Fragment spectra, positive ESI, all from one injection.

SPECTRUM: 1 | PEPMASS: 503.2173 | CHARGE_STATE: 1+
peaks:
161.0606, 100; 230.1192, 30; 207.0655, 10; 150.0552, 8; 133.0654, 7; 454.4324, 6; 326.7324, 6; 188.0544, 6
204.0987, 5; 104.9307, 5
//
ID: Unassigned. RT 557 s.

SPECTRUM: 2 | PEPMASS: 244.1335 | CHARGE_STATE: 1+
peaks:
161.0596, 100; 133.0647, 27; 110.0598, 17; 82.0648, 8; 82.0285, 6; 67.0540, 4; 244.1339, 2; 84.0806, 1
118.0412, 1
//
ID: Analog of Piperlotine A (COc1ccc(C=CC(=O)N2CCCC2)cc1); mass difference +12.0000, +C. Ion C15H18NO2+, neutral C15H17NO2. The scaffold is a hypothesis. RT 565 s.
Annotated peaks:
  67.0540 = C5H7+
  82.0648 = C5H8N+
  84.0806 = C5H10N+
  110.0598 = C6H8NO+
  133.0647 = C9H9O+
  161.0596 = C10H9O2+ loss of C5H9N
  244.1339 = C15H18NO2+ (precursor)

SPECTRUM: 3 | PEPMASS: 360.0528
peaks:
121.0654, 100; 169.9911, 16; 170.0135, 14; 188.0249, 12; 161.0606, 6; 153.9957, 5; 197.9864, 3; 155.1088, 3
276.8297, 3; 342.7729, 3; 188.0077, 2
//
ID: No confident match or formula. RT 535 s.

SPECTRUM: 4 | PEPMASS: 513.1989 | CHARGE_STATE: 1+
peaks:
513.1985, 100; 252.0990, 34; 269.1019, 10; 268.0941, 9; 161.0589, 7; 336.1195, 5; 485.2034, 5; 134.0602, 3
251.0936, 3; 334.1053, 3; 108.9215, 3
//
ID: No confident match or formula. RT 549 s.

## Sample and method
Species: Piper
MS platform: Orbitrap ID-X
Preparation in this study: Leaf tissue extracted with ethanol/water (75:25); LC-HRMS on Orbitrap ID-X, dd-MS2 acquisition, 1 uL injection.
Sample metadata: extract: ethanol/water 75:25; method: LC-HRMS Orbitrap ID-X, dd-MS2, 1 uL injection; material: leaf
Study: Piper Plants LC-HRMS Screening
